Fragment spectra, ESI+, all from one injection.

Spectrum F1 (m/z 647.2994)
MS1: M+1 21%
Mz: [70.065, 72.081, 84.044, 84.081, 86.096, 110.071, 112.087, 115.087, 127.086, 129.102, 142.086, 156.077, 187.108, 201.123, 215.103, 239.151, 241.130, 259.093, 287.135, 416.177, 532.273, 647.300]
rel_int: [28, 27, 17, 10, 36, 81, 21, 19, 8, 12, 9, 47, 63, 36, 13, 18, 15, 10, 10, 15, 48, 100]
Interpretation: Likely formula C25H42N8O12 ([M+H]+, ion C25H43N8O12+). Class: Polypeptides. tR 342 s. CE 32.
Annotated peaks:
- 647.300 C25H43N8O12+ precursor
- 532.273 C21H38N7O9+
- 259.093 C10H15N2O6+
- 241.130 C10H17N4O3+
- 239.151 C11H19N4O2+
- 215.103 C9H15N2O4+
- 201.123 C9H17N2O3+
- 187.108 C8H15N2O3+
- 156.077 C6H10N3O2+
- 142.086 C7H12NO2+
- 129.102 C6H13N2O+
- 127.086 C6H11N2O+
- 115.087 C5H11N2O+
- 112.087 C5H10N3+
- 110.071 C5H8N3+
- 86.096 C5H12N+
- 84.081 C5H10N+
- 84.044 C4H6NO+
- 72.081 C4H10N+
- 70.065 C4H8N+
Candidates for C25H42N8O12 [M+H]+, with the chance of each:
- 0.20 CC(C)C(NC(=O)C(N)CC(=O)O)C(=O)NC(CCCNC(=N)N)C(=O)NC(CCC(=O)O)C(=O)NC(CCC(=O)O)C(=O)O (in silico)
- 0.80 other

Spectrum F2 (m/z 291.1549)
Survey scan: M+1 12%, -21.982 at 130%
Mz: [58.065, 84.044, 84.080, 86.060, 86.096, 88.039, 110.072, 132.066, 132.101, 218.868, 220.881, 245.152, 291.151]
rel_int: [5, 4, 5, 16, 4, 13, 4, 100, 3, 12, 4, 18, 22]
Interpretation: Likely formula C12H22N2O6 ([M+H]+, ion C12H23N2O6+). tR 359 s. CE 32.
Annotated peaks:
- 132.066 C5H10NO3+
- 88.039 C3H6NO2+
- 86.060 C4H8NO+
- 84.080 C5H10N+
- 58.065 C3H8N+

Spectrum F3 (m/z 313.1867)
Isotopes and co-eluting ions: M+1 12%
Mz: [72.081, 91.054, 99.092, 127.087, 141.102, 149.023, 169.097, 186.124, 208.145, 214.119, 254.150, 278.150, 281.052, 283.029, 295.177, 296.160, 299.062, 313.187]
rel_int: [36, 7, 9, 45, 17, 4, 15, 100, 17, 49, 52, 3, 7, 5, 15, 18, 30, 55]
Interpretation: Ion formula C14H25N4O4+; adduct and structure open. tR 343 s. CE 32.
Annotated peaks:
- 313.187 C14H25N4O4+ precursor
- 296.160 C14H22N3O4+ (loss of NH3)
- 295.177 C14H23N4O3+ (loss of H2O)
- 254.150 C12H20N3O3+ (loss of C2H5NO)
- 214.119 C9H16N3O3+ (loss of C5H9NO)
- 208.145 C11H18N3O+
- 186.124 C8H16N3O2+
- 169.097 C8H13N2O2+
- 141.102 C7H13N2O+
- 127.087 C6H11N2O+
- 99.092 C5H11N2+
- 91.054 C7H7+
- 72.081 C4H10N+

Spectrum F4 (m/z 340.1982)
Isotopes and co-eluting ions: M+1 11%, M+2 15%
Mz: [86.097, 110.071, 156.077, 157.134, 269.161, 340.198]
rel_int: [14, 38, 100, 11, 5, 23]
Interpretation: Likely formula C15H25N5O4 ([M+H]+, ion C15H26N5O4+). tR 365 s. CE 32.
Annotated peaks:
- 340.198 C15H26N5O4+ precursor
- 269.161 C12H21N4O3+ (loss of C3H5NO)
- 157.134 C8H17N2O+
- 156.077 C6H10N3O2+
- 110.071 C5H8N3+
- 86.097 C5H12N+
Candidates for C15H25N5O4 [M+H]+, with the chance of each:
- 0.46 CCC(C)C(NC(=O)C(C)N)C(=O)NC(Cc1cnc[nH]1)C(=O)O
- 0.05 CC(C)CC(NC(=O)C(C)N)C(=O)NC(Cc1cnc[nH]1)C(=O)O
- 0.49 other

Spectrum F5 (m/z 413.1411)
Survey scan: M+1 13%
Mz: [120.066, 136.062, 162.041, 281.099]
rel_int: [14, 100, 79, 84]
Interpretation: N6-Threonylcarbamoyladenosine, C15H20N6O8, [M+H]+, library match (level 2). SMILES CC(O)C(NC(=O)Nc1ncnc2c1ncn2C1OC(CO)C(O)C1O)C(=O)O. tR 343 s. CE 32.
Annotated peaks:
- 281.099 C10H13N6O4+ (piece *n1cnc2c(NC(=O)NC(C(=O)O)C(C)O)ncnc21)
- 162.041 C6H4N5O+
- 136.062 C5H6N5+ protonated adenine
- 120.066 C4H10NO3+ (piece *NC(C(=O)O)C(C)O)

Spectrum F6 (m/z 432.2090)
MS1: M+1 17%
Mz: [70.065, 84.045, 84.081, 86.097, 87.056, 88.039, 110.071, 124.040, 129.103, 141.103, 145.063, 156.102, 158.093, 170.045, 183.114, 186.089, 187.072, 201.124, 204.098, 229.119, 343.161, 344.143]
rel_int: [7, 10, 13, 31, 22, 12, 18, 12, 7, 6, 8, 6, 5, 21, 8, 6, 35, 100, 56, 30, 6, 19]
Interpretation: Likely formula C17H29N5O8 ([M+H]+, ion C17H30N5O8+). Class: Polypeptides. tR 358 s. CE 32.
Annotated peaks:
- 343.161 C14H23N4O6+ (loss of C3H7NO2)
- 229.119 C10H17N2O4+
- 204.098 C7H14N3O4+
- 201.124 C9H17N2O3+
- 187.072 C7H11N2O4+
- 183.114 C9H15N2O2+
- 158.093 C6H12N3O2+
- 156.102 C8H14NO2+
- 141.103 C7H13N2O+
- 129.103 C6H13N2O+
- 124.040 C6H6NO2+
- 110.071 C5H8N3+
- 88.039 C3H6NO2+
- 87.056 C3H7N2O+
- 86.097 C5H12N+
- 84.081 C5H10N+
- 84.045 C4H6NO+
- 70.065 C4H8N+

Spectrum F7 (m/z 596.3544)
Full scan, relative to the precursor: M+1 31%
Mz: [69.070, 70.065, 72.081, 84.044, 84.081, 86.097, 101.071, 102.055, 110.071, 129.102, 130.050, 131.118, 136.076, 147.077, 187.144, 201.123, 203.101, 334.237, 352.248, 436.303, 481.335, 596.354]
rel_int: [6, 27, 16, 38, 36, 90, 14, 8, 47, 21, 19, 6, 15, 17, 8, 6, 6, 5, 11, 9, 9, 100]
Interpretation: Ion C30H50N3O9+; neutral C30H49N3O9, RDBE 8; structure open. tR 380 s. CE 32.
Annotated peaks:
- 596.354 C30H50N3O9+ precursor
- 436.303 C20H42N3O7+
- 352.248 C20H34NO4+
- 334.237 C20H32NO3+
- 201.123 C9H17N2O3+
- 187.144 C9H19N2O2+
- 147.077 C5H11N2O3+
- 136.076 C8H10NO+
- 131.118 C6H15N2O+
- 130.050 C5H8NO3+
- 129.102 C6H13N2O+
- 110.071 C5H8N3+
- 102.055 C4H8NO2+
- 101.071 C4H9N2O+
- 86.097 C5H12N+
- 84.081 C5H10N+
- 84.044 C4H6NO+
- 72.081 C4H10N+
- 70.065 C4H8N+
- 69.070 C5H9+

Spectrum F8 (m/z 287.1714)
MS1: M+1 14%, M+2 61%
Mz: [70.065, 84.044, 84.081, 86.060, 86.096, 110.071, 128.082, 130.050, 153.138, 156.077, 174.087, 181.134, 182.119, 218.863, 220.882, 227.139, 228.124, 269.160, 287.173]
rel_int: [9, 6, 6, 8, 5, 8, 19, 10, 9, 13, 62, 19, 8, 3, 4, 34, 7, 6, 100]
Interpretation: Likely formula C12H22N4O4 ([M+H]+, ion C12H23N4O4+). tR 388 s. CE 32.
Annotated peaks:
- 287.173 C12H23N4O4+ precursor
- 228.124 C11H18NO4+ (loss of CH5N3)
- 227.139 C11H19N2O3+ (loss of CH4N2O)
- 181.134 C10H17N2O+
- 174.087 C6H12N3O3+
- 156.077 C6H10N3O2+
- 153.138 C9H17N2+
- 130.050 C5H8NO3+
- 128.082 C5H10N3O+
- 110.071 C5H8N3+
- 86.096 C5H12N+
- 86.060 C4H8NO+
- 84.081 C5H10N+
- 84.044 C4H6NO+
- 70.065 C4H8N+

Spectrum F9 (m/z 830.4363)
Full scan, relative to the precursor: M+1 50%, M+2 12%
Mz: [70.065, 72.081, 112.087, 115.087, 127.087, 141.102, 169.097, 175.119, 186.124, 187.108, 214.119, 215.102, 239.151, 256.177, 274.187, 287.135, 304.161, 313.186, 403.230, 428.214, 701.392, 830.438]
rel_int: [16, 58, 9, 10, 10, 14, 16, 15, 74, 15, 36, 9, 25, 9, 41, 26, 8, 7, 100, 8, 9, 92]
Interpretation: Likely formula C34H59N11O13 ([M+H]+, ion C34H60N11O13+). tR 344 s. CE 32.
Annotated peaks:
- 830.438 C34H60N11O13+ precursor
- 304.161 C11H22N5O5+
- 287.135 C11H19N4O5+
- 274.187 C11H24N5O3+
- 256.177 C11H22N5O2+
- 239.151 C11H19N4O2+
- 215.102 C9H15N2O4+
- 214.119 C9H16N3O3+
- 187.108 C8H15N2O3+
- 186.124 C8H16N3O2+
- 175.119 C6H15N4O2+
- 169.097 C8H13N2O2+
- 141.102 C7H13N2O+
- 127.087 C6H11N2O+
- 115.087 C5H11N2O+
- 112.087 C5H10N3+
- 72.081 C4H10N+
- 70.065 C4H8N+
Candidates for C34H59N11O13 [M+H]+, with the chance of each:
- 0.11 CC(C)C(NC(=O)C(N)CC(N)=O)C(=O)NC(C(=O)NC(CC(=O)O)C(=O)NC(C(=O)NC(CCCNC(=N)N)C(=O)NC(CCC(=O)O)C(=O)O)C(C)C)C(C)C (in silico)
- 0.89 other

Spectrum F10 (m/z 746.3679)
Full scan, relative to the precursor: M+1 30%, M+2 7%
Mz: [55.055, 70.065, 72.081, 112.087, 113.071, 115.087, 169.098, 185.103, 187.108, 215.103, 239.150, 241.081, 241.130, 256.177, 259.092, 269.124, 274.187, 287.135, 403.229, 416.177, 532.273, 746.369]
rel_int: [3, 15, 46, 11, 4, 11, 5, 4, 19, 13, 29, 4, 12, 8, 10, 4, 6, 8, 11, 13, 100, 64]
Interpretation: Likely formula C30H51N9O13 ([M+H]+, ion C30H52N9O13+). tR 342 s. CE 32.
Annotated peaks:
- 746.369 C30H52N9O13+ precursor
- 274.187 C11H24N5O3+
- 259.092 C10H15N2O6+
- 256.177 C11H22N5O2+
- 241.130 C10H17N4O3+
- 239.150 C11H19N4O2+
- 215.103 C9H15N2O4+
- 187.108 C8H15N2O3+
- 169.098 C8H13N2O2+
- 115.087 C5H11N2O+
- 113.071 C5H9N2O+
- 112.087 C5H10N3+
- 72.081 C4H10N+
- 70.065 C4H8N+
Candidates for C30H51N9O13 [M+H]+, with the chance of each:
- 0.13 CC(C)C(N)C(=O)NC(CC(=O)O)C(=O)NC(C(=O)NC(CCCNC(=N)N)C(=O)NC(CCC(=O)O)C(=O)NC(CCC(=O)O)C(=O)O)C(C)C (in silico)
- 0.87 other

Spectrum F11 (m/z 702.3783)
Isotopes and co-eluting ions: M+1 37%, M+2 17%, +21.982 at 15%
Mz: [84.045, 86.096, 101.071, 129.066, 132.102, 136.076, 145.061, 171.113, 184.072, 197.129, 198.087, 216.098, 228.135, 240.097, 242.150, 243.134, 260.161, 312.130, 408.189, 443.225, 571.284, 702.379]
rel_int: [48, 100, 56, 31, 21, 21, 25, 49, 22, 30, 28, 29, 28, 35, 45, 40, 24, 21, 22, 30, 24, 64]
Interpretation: Likely formula C29H51N9O11 ([M+H]+, ion C29H52N9O11+). Class: Polypeptides. tR 375 s. CE 32.
Annotated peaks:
- 702.379 C29H52N9O11+ precursor
- 571.284 C23H39N8O9+
- 408.189 C18H26N5O6+
- 260.161 C11H22N3O4+
- 243.134 C11H19N2O4+
- 242.150 C11H20N3O3+
- 240.097 C8H12N6O3+•
- 228.135 C10H18N3O3+
- 216.098 C8H14N3O4+
- 198.087 C8H12N3O3+
- 197.129 C10H17N2O2+
- 184.072 C7H10N3O3+
- 171.113 C8H15N2O2+
- 145.061 C5H9N2O3+
- 136.076 C8H10NO+
- 132.102 C6H14NO2+
- 129.066 C5H9N2O2+
- 101.071 C4H9N2O+
- 86.096 C5H12N+
- 84.045 C4H6NO+

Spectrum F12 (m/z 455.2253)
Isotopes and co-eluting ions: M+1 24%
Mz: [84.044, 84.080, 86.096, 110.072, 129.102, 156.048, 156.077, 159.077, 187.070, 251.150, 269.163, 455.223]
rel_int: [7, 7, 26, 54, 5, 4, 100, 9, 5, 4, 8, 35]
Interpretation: Likely formula C19H30N6O7 ([M+H]+, ion C19H31N6O7+). tR 388 s. CE 32.
Annotated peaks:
- 455.223 C19H31N6O7+ precursor
- 159.077 C6H11N2O3+
- 156.077 C6H10N3O2+
- 129.102 C6H13N2O+
- 110.072 C5H8N3+
- 86.096 C5H12N+
- 84.080 C5H10N+
- 84.044 C4H6NO+
Candidates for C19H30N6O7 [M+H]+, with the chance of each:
- 0.12 CCC(C)C(NC(=O)CNC(=O)C(N)CCC(=O)O)C(=O)NC(Cc1cnc[nH]1)C(=O)O (in silico)
- 0.04 CC(C)CC(NC(=O)CNC(=O)C(N)CCC(=O)O)C(=O)NC(Cc1cnc[nH]1)C(=O)O (in silico)
- 0.84 other

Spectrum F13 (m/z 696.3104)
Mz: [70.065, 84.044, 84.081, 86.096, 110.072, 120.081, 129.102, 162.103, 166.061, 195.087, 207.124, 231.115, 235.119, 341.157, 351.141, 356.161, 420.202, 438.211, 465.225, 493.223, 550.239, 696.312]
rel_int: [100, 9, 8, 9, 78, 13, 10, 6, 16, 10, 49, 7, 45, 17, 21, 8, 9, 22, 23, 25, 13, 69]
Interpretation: Likely formula C32H41N9O9 ([M+H]+, ion C32H42N9O9+). tR 373 s. CE 32.
Annotated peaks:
- 696.312 C32H42N9O9+ precursor
- 438.211 C18H28N7O6+
- 207.124 C10H15N4O+
- 195.087 C7H15O6+
- 166.061 C7H8N3O2+
- 162.103 C9H12N3+
- 129.102 C6H13N2O+
- 120.081 C8H10N+
- 110.072 C5H8N3+
- 86.096 C5H12N+
- 84.081 C5H10N+
- 84.044 C4H6NO+
- 70.065 C4H8N+
Candidates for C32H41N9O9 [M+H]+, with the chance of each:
- 0.21 NC(=O)CCC(NC(=O)CNC(=O)C(Cc1cnc[nH]1)NC(=O)C1CCCN1C(=O)C(Cc1ccccc1)NC(=O)C1CCC(=O)N1)C(=O)O (in silico)
- 0.79 other

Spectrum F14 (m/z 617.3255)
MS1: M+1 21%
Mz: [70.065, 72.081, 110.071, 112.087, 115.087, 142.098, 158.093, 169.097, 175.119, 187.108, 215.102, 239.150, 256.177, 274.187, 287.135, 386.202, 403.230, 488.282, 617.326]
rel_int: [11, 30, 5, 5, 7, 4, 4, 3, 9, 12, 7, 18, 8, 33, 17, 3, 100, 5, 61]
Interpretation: Likely formula C25H44N8O10 ([M+H]+, ion C25H45N8O10+). tR 344 s. CE 32.
Annotated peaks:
- 617.326 C25H45N8O10+ precursor
- 488.282 C20H38N7O7+
- 287.135 C11H19N4O5+
- 274.187 C11H24N5O3+
- 256.177 C11H22N5O2+
- 239.150 C11H19N4O2+
- 187.108 C8H15N2O3+
- 175.119 C6H15N4O2+
- 115.087 C5H11N2O+
- 112.087 C5H10N3+
- 110.071 C5H8N3+
- 72.081 C4H10N+
- 70.065 C4H8N+
Candidates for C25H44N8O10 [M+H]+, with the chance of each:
- 0.07 CC(C)C(N)C(=O)NC(CC(=O)O)C(=O)NC(C(=O)NC(CCCNC(=N)N)C(=O)NC(CCC(=O)O)C(=O)O)C(C)C (in silico)
- 0.05 CC(C)C(NC(=O)C(N)CC(=O)O)C(=O)NC(C(=O)NC(CCCNC(=N)N)C(=O)NC(CCC(=O)O)C(=O)O)C(C)C (in silico)
- 0.88 other

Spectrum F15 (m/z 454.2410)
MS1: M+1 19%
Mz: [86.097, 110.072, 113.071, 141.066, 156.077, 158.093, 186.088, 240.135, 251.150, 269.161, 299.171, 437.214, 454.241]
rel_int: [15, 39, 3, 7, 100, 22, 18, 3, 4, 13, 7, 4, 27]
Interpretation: Likely formula C19H31N7O6 ([M+H]+, ion C19H32N7O6+). Class: Polypeptides. tR 365 s. CE 32.
Annotated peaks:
- 454.241 C19H32N7O6+ precursor
- 299.171 C13H23N4O4+
- 269.161 C12H21N4O3+
- 186.088 C7H12N3O3+
- 158.093 C6H12N3O2+
- 156.077 C6H10N3O2+
- 141.066 C6H9N2O2+
- 110.072 C5H8N3+
- 86.097 C5H12N+
Candidates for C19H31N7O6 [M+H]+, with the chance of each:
- 0.13 CC(C)CC(NC(=O)C(C)NC(=O)C(N)CC(N)=O)C(=O)NC(Cc1cnc[nH]1)C(=O)O (in silico)
- 0.87 other

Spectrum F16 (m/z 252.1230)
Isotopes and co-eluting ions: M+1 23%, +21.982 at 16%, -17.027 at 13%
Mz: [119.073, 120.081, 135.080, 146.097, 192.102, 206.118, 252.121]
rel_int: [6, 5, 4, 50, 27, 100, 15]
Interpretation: Likely formula C13H17NO4 ([M+H]+, ion C13H18NO4+). tR 366 s. CE 32.
Annotated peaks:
- 252.121 C13H18NO4+ precursor
- 206.118 C12H16NO2+ (loss of CH2O2)
- 192.102 C11H14NO2+ (loss of C2H4O2)
- 146.097 C10H12N+
- 135.080 C9H11O+
- 120.081 C8H10N+
Candidates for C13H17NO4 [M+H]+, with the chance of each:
- 0.10 COC(=O)C(C)NC(Cc1ccccc1)C(=O)O (in silico)
- 0.08 1-methyl hydrogen 3-phenyl-2(s),2'(s)-iminodipropionate, COC(=O)C(Cc1ccccc1)NC(C)C(=O)O
- 0.04 CC(CC(=O)O)NC(Cc1ccccc1)C(=O)O (in silico)
- 0.78 other

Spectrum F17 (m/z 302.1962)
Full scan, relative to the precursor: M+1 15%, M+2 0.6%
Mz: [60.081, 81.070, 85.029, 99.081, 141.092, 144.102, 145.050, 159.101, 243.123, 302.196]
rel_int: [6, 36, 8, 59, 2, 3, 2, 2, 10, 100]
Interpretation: Ion formula C15H28NO5+; adduct and structure open. tR 369 s. CE 32.
Annotated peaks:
- 302.196 C15H28NO5+ precursor
- 243.123 C12H19O5+ (loss of C3H9N)
- 159.101 C8H15O3+
- 144.102 C7H14NO2+
- 99.081 C6H11O+
- 85.029 C4H5O2+
- 81.070 C6H9+
- 60.081 C3H10N+

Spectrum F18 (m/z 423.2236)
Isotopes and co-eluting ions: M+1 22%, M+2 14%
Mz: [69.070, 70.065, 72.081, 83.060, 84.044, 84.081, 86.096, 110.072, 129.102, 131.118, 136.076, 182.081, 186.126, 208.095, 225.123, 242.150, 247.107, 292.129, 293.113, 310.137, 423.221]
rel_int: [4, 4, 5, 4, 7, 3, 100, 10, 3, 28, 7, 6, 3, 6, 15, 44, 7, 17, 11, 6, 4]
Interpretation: Likely formula C20H30N4O6 ([M+H]+, ion C20H31N4O6+). tR 347 s. CE 32.
Annotated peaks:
- 423.221 C20H31N4O6+ precursor
- 293.113 C14H17N2O5+
- 292.129 C14H18N3O4+
- 242.150 C11H20N3O3+
- 225.123 C11H17N2O3+
- 182.081 C9H12NO3+
- 136.076 C8H10NO+
- 131.118 C6H15N2O+
- 110.072 C5H8N3+
- 86.096 C5H12N+
- 84.044 C4H6NO+
- 72.081 C4H10N+
- 70.065 C4H8N+
Candidates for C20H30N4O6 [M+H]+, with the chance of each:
- 0.44 Ile-Gln-Tyr, CCC(C)C(N)C(=O)NC(CCC(N)=O)C(=O)NC(Cc1ccc(O)cc1)C(=O)O
- 0.08 Leu-Gln-Tyr, CC(C)CC(N)C(=O)NC(CCC(N)=O)C(=O)NC(Cc1ccc(O)cc1)C(=O)O
- 0.48 other

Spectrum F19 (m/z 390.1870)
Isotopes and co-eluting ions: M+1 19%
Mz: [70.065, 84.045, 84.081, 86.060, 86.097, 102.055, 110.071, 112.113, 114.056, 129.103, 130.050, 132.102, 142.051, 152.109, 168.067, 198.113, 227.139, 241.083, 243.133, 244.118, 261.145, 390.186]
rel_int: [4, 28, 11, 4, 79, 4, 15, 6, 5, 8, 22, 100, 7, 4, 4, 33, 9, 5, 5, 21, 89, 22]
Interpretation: Likely formula C16H27N3O8 ([M+H]+, ion C16H28N3O8+). Class: Carboxylic acids and derivatives. tR 350 s. CE 32.
Annotated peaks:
- 390.186 C16H28N3O8+ precursor
- 261.145 C11H21N2O5+
- 244.118 C11H18NO5+
- 241.083 C10H13N2O5+
- 227.139 C11H19N2O3+
- 198.113 C10H16NO3+
- 142.051 C6H8NO3+
- 132.102 C6H14NO2+
- 130.050 C5H8NO3+
- 129.103 C6H13N2O+
- 114.056 C5H8NO2+
- 112.113 C7H14N+
- 110.071 C5H8N3+
- 86.097 C5H12N+
- 84.081 C5H10N+
- 84.045 C4H6NO+
- 70.065 C4H8N+
Candidates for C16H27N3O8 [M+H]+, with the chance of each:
- 0.19 CC(C)CC(NC(=O)CCC(NC(=O)CCC(N)C(=O)O)C(=O)O)C(=O)O (in silico)
- 0.81 other

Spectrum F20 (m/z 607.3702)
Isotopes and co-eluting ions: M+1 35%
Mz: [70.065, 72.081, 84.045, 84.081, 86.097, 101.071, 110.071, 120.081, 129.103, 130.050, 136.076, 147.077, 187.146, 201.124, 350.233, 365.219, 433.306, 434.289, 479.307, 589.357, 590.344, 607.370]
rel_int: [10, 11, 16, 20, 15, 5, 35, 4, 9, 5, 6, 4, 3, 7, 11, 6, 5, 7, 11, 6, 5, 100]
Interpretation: Best formula C31H50N4O8 as [M+H]+; not identified further. tR 361 s. CE 32.
Annotated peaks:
- 607.370 C31H51N4O8+ precursor
- 590.344 C31H48N3O8+ (loss of NH3)
- 479.307 C21H43N4O8+
- 433.306 C25H41N2O4+
- 350.233 C20H32NO4+
- 201.124 C9H17N2O3+
- 147.077 C5H11N2O3+
- 136.076 C8H10NO+
- 130.050 C5H8NO3+
- 129.103 C6H13N2O+
- 120.081 C8H10N+
- 110.071 C5H8N3+
- 101.071 C4H9N2O+
- 86.097 C5H12N+
- 84.081 C5H10N+
- 84.045 C4H6NO+
- 72.081 C4H10N+
- 70.065 C4H8N+

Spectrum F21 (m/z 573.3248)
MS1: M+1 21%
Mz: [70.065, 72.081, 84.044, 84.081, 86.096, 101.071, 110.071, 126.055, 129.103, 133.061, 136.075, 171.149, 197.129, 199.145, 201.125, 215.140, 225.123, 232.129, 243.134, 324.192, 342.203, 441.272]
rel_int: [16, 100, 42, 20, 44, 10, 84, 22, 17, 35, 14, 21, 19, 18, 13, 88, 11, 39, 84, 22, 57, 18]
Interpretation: Likely formula C25H44N6O9 ([M+H]+, ion C25H45N6O9+). tR 387 s. CE 32.
Annotated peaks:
- 441.272 C21H37N4O6+
- 342.203 C16H28N3O5+
- 324.192 C16H26N3O4+
- 243.134 C11H19N2O4+
- 232.129 C9H18N3O4+
- 225.123 C11H17N2O3+
- 215.140 C10H19N2O3+
- 199.145 C10H19N2O2+
- 197.129 C10H17N2O2+
- 171.149 C9H19N2O+
- 136.075 C8H10NO+
- 133.061 C4H9N2O3+
- 129.103 C6H13N2O+
- 126.055 C6H8NO2+
- 110.071 C5H8N3+
- 101.071 C4H9N2O+
- 86.096 C5H12N+
- 84.081 C5H10N+
- 84.044 C4H6NO+
- 72.081 C4H10N+
- 70.065 C4H8N+
Candidates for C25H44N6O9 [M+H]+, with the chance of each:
- 0.15 CC(C)CC(NC(=O)C(N)CCC(=O)O)C(=O)NC(C(=O)NC(C(=O)NC(CC(N)=O)C(=O)O)C(C)C)C(C)C (in silico)
- 0.85 other

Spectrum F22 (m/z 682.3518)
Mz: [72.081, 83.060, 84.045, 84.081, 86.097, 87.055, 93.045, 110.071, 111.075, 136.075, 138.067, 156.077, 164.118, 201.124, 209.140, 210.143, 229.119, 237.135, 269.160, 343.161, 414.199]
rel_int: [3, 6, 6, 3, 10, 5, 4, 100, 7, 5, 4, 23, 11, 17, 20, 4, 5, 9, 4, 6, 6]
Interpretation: Likely formula C29H47N9O10 ([M+H]+, ion C29H48N9O10+). tR 365 s. CE 32.
Annotated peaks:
- 237.135 C11H17N4O2+
- 229.119 C10H17N2O4+
- 209.140 C10H17N4O+
- 201.124 C9H17N2O3+
- 164.118 C9H14N3+
- 156.077 C6H10N3O2+
- 110.071 C5H8N3+
- 93.045 C5H5N2+
- 87.055 C3H7N2O+
- 86.097 C5H12N+
- 84.045 C4H6NO+
- 83.060 C4H7N2+

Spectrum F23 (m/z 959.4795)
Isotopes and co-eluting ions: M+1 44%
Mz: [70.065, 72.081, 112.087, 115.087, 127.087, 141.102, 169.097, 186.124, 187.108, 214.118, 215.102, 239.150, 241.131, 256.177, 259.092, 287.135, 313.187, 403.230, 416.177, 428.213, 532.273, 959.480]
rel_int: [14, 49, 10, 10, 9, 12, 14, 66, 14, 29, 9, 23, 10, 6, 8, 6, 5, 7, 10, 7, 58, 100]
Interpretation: Likely formula C39H66N12O16 ([M+H]+, ion C39H67N12O16+). tR 342 s. CE 32.
Annotated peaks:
- 959.480 C39H67N12O16+ precursor
- 259.092 C10H15N2O6+
- 256.177 C11H22N5O2+
- 241.131 C12H19NO4+•
- 239.150 C11H19N4O2+
- 215.102 C9H15N2O4+
- 214.118 C9H16N3O3+
- 187.108 C8H15N2O3+
- 186.124 C8H16N3O2+
- 169.097 C8H13N2O2+
- 141.102 C7H13N2O+
- 127.087 C6H11N2O+
- 115.087 C5H11N2O+
- 112.087 C5H10N3+
- 72.081 C4H10N+
- 70.065 C4H8N+

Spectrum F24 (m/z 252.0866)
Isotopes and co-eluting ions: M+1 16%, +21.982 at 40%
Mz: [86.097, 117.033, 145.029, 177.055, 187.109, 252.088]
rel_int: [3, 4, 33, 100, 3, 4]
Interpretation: Ion formula C12H14NO5+; adduct and structure open. tR 384 s. CE 32.
Annotated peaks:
- 252.088 C12H14NO5+ precursor
- 177.055 C10H9O3+ (loss of C2H5NO2)
- 145.029 C9H5O2+
- 117.033 C8H5O+

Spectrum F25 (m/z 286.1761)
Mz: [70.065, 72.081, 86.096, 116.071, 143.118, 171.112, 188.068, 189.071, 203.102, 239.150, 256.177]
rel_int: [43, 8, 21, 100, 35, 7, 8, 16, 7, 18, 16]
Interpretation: Likely formula C13H23N3O4 ([M+H]+, ion C13H24N3O4+). Class: Carboxylic acids and derivatives. tR 353 s. CE 32.
Annotated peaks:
- 171.112 C8H15N2O2+
- 143.118 C7H15N2O+
- 116.071 C5H10NO2+
- 86.096 C5H12N+
- 72.081 C4H10N+
- 70.065 C4H8N+
Candidates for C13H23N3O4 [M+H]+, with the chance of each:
- 0.51 Ala-Val-Pro, CC(N)C(=O)NC(C(=O)N1CCCC1C(=O)O)C(C)C
- 0.04 Val-Ala-Pro, CC(NC(=O)C(N)C(C)C)C(=O)N1CCCC1C(=O)O
- 0.04 CC(C)CC(N)C(=O)NCC(=O)N1CCCC1C(=O)O
- 0.41 other

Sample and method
Organism or sample type: Homo sapiens
Acquired on: Thermo Q Exactive HF-X Orbitrap
Preparation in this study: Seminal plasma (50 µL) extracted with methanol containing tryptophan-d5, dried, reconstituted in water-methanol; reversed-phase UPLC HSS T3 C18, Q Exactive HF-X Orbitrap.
Birth outcome: Not-live birth
Clinical group: low semen quality
Material: seminal plasma
Run details: seminal quality: LSQ
Data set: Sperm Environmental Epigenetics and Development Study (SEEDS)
